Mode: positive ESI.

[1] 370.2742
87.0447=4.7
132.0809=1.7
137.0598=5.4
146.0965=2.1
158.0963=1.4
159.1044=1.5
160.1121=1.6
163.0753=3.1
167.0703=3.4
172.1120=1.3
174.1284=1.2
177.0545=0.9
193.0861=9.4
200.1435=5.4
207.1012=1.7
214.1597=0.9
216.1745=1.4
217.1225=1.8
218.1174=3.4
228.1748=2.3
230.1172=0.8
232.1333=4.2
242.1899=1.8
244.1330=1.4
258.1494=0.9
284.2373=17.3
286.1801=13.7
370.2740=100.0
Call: Ion formula C24H36NO2+; adduct and structure open. Retention time: 4.4 min.
Assigned peaks: m/z 87.0447 C4H7O2+ | m/z 132.0809 C9H10N+ | m/z 146.0965 C10H12N+ | m/z 158.0963 C11H12N+ | m/z 160.1121 C11H14N+ | m/z 163.0753 C10H11O2+ | m/z 172.1120 C12H14N+ | m/z 174.1284 C12H16N+ | m/z 200.1435 C14H18N+ | m/z 214.1597 C15H20N+ | m/z 216.1745 C15H22N+ | m/z 217.1225 C14H17O2+ | m/z 218.1174 C13H16NO2+ | m/z 228.1748 C16H22N+ | m/z 230.1172 C14H16NO2+ | m/z 232.1333 C14H18NO2+ | m/z 242.1899 C17H24N+ | m/z 244.1330 C15H18NO2+ | m/z 258.1494 C16H20NO2+ | m/z 284.2373 C20H30N+ (loss of C4H6O2) | m/z 286.1801 C18H24NO2+ (loss of C6H12) | m/z 370.2740 precursor

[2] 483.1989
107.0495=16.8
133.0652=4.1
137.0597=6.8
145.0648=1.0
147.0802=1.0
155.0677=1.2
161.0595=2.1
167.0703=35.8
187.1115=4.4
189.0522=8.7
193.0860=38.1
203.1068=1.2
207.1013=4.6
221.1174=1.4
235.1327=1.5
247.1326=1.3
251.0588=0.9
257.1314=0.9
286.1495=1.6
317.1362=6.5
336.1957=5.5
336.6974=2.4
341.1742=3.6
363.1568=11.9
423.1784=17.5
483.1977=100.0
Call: C25H32NaO8+; most likely C25H32O8 as [M+Na]+. No structure assigned. Likely class: Diarylheptanoids. Retention time: 4.4 min.
Candidates for C25H32O8 [M+Na]+, with the chance of each: COc1cc(CCC(CC(CCc2ccc(O)cc2)OC(C)=O)OC(C)=O)cc(OC)c1O (48%) | none of these (52%)
Assigned peaks: m/z 107.0495 C7H7O+ | m/z 133.0652 C9H9O+ | m/z 161.0595 C10H9O2+ | m/z 167.0703 C9H11O3+ | m/z 187.1115 C13H15O+ | m/z 189.0522 C9H10NaO3+ | m/z 193.0860 C11H13O3+ | m/z 207.1013 C12H15O3+ | m/z 317.1362 C16H22NaO5+ | m/z 363.1568 C21H24NaO4+ | m/z 423.1784 C23H28NaO6+ (loss of C2H4O2) | m/z 483.1977 precursor

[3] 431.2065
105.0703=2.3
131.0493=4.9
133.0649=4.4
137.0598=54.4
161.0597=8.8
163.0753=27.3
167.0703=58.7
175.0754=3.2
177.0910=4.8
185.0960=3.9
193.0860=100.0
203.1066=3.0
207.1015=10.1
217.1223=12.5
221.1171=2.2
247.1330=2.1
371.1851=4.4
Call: Ion formula C24H31O7+; adduct and structure open. Likely class: Diarylheptanoids. Retention time: 4.4 min.
Assigned peaks: m/z 131.0493 C9H7O+ | m/z 133.0649 C9H9O+ | m/z 161.0597 C10H9O2+ | m/z 163.0753 C10H11O2+ | m/z 167.0703 C9H11O3+ | m/z 177.0910 C11H13O2+ | m/z 193.0860 C11H13O3+ | m/z 207.1015 C12H15O3+ | m/z 217.1223 C14H17O2+ | m/z 371.1851 C22H27O5+ (loss of C2H4O2)

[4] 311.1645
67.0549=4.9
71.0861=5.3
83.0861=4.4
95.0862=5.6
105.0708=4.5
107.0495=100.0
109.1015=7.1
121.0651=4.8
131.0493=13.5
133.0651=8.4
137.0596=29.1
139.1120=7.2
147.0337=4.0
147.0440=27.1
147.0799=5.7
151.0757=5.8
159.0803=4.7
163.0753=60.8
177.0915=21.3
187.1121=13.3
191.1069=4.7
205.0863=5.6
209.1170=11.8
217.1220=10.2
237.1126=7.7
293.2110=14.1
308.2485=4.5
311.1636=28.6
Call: Ion formula C20H23O3+; adduct and structure open. Retention time: 4.5 min.
Assigned peaks: m/z 67.0549 C5H7+ | m/z 71.0861 C5H11+ | m/z 83.0861 C6H11+ | m/z 95.0862 C7H11+ | m/z 105.0708 C8H9+ | m/z 107.0495 C7H7O+ | m/z 109.1015 C8H13+ | m/z 121.0651 C8H9O+ | m/z 131.0493 C9H7O+ | m/z 133.0651 C9H9O+ | m/z 139.1120 C9H15O+ | m/z 147.0440 C9H7O2+ | m/z 147.0799 C10H11O+ | m/z 151.0757 C9H11O2+ | m/z 159.0803 C11H11O+ | m/z 163.0753 C10H11O2+ | m/z 177.0915 C11H13O2+ | m/z 187.1121 C13H15O+ | m/z 191.1069 C12H15O2+ | m/z 205.0863 C12H13O3+ | m/z 209.1170 C12H17O3+ | m/z 217.1220 C14H17O2+ (loss of C6H6O) | m/z 311.1636 precursor

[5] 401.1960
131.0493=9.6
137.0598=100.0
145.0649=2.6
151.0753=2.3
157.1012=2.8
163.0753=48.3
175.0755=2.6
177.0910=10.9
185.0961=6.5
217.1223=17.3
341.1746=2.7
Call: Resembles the [M+H-H2O]+ spectrum of Secoisolariciresinol (COc1cc(CC(CO)C(CO)Cc2ccc(O)c(OC)c2)ccc1O, m/z 345.1697); the precursor differs by +C3H4O. Ion formula C23H29O6+. The formula is firmer than the structure. Retention time: 4.5 min.
Assigned peaks: m/z 131.0493 C9H7O+ | m/z 145.0649 C10H9O+ | m/z 151.0753 C9H11O2+ | m/z 163.0753 C10H11O2+ | m/z 175.0755 C11H11O2+ | m/z 177.0910 C11H13O2+

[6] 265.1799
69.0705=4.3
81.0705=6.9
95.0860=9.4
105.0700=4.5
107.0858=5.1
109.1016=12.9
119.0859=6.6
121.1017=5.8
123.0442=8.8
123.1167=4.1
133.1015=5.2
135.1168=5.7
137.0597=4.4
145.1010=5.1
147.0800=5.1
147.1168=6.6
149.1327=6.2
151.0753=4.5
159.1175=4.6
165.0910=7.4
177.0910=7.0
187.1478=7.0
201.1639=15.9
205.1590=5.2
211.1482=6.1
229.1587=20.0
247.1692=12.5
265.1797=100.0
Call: Level 3: related to the [M+H-H2O]+ ion of 12,15-dihydroxy-7-methyl-8-oxabicyclo[11.3.0]hexadeca-2,10-dien-9-one, CC1CCCC=CC2CC(O)CC2C(O)C=CC(=O)O1, with +H2 (+2.0157 Da). Ion formula C16H25O3+. The link is tentative. Retention time: 4.5 min.
Assigned peaks: m/z 69.0705 C5H9+ | m/z 81.0705 C6H9+ | m/z 95.0860 C7H11+ | m/z 105.0700 C8H9+ | m/z 107.0858 C8H11+ | m/z 109.1016 C8H13+ | m/z 119.0859 C9H11+ | m/z 121.1017 C9H13+ | m/z 123.1167 C9H15+ | m/z 133.1015 C10H13+ | m/z 135.1168 C10H15+ | m/z 145.1010 C11H13+ | m/z 147.0800 C10H11O+ | m/z 147.1168 C11H15+ | m/z 149.1327 C11H17+ | m/z 151.0753 C9H11O2+ | m/z 159.1175 C12H15+ | m/z 165.0910 C10H13O2+ | m/z 177.0910 C11H13O2+ (loss of C5H12O) | m/z 187.1478 C14H19+ (loss of C2H6O3) | m/z 201.1639 C15H21+ (loss of CH2O2 + H2O) | m/z 205.1590 C14H21O+ (loss of C2H4O2) | m/z 211.1482 C16H19+ (loss of 3 H2O) | m/z 229.1587 C16H21O+ (loss of 2 H2O) | m/z 247.1692 C16H23O2+ (loss of H2O) | m/z 265.1797 precursor

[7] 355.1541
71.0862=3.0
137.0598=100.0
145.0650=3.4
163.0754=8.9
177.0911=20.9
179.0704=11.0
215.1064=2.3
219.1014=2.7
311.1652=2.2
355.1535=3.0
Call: Ion formula C21H23O5+; adduct and structure open. Retention time: 4.4 min.
Assigned peaks: m/z 163.0754 C10H11O2+ | m/z 177.0911 C11H13O2+ | m/z 179.0704 C10H11O3+ | m/z 355.1535 precursor

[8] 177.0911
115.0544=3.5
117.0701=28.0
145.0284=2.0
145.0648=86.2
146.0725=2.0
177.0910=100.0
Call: Ion formula C11H13O2+; adduct and structure open. May be an in-source fragment of scan 4. Retention time: 4.5 min.
Assigned peaks: m/z 115.0544 C9H7+ (loss of C2H6O2) | m/z 117.0701 C9H9+ (loss of C2H4O2) | m/z 145.0648 C10H9O+ (loss of CH4O) | m/z 177.0910 precursor

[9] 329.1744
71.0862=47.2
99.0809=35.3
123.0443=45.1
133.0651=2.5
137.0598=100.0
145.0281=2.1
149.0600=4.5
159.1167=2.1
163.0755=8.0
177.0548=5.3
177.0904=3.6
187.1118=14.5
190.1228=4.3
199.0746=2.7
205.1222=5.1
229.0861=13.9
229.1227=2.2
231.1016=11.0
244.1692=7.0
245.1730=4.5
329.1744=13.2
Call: Ion formula C20H25O4+; adduct and structure open. Retention time: 4.4 min.
Assigned peaks: m/z 71.0862 C5H11+ | m/z 99.0809 C6H11O+ | m/z 123.0443 C7H7O2+ | m/z 149.0600 C9H9O2+ | m/z 163.0755 C10H11O2+ | m/z 177.0548 C10H9O3+ | m/z 187.1118 C13H15O+ | m/z 205.1222 C13H17O2+ | m/z 229.0861 C14H13O3+ | m/z 231.1016 C14H15O3+ (loss of C6H10O) | m/z 329.1744 precursor

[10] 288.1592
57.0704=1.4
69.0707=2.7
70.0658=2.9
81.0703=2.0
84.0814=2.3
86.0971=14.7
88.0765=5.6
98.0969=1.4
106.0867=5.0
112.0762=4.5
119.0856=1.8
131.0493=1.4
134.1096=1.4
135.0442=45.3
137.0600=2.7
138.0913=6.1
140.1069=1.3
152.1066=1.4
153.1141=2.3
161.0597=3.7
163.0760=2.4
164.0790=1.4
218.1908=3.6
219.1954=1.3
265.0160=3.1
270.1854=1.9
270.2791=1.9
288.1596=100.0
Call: [M+H]+ of C17H21NO3. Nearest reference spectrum Piperanine, O=C(C=CCCc1ccc2c(c1)OCO2)N1CCCCC1; the fit is partial, so an isomer is as likely. Compound class: Benzodioxoles. Retention time: 4.5 min.
Assigned peaks: m/z 86.0971 C5H12N+ | m/z 88.0765 C4H10NO+ | m/z 98.0969 C6H12N+ | m/z 106.0867 C4H12NO2+ | m/z 112.0762 C6H10NO+ | m/z 135.0442 C8H7O2+ | m/z 138.0913 C8H12NO+ | m/z 140.1069 C8H14NO+ | m/z 152.1066 C9H14NO+ | m/z 161.0597 C10H9O2+ | m/z 288.1596 precursor

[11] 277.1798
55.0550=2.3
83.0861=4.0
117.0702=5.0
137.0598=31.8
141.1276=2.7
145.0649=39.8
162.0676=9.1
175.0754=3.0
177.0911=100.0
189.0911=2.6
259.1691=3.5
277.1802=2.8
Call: C17H26O4, seen as [M+H-H2O]+. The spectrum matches 6-Gingerol, CCCCCC(O)CC(=O)CCc1ccc(O)c(OC)c1 (MSI level 2). (Benzenoids / Phenols). Retention time: 4.4 min.
Assigned peaks: m/z 55.0550 C4H7+ | m/z 83.0861 C6H11+ | m/z 117.0702 C9H9+ | m/z 141.1276 C9H17O+ | m/z 145.0649 C10H9O+ | m/z 175.0754 C11H11O2+ | m/z 177.0911 C11H13O2+ | m/z 189.0911 C12H13O2+ (loss of C5H12O) | m/z 259.1691 C17H23O2+ (loss of H2O) | m/z 277.1802 precursor

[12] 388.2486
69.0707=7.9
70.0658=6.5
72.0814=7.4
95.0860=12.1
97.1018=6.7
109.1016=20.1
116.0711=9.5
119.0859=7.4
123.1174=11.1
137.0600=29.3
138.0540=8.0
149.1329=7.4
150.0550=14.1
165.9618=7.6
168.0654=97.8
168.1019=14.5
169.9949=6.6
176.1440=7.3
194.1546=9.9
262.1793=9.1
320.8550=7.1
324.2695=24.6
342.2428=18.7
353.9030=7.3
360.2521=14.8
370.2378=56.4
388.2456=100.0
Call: Unassigned. Retention time: 4.5 min.

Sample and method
Species named by the depositors: Homo sapiens
Acquired on: Q Exactive
Extract: methanol-water (1:1)
Material: food: ginger
Method: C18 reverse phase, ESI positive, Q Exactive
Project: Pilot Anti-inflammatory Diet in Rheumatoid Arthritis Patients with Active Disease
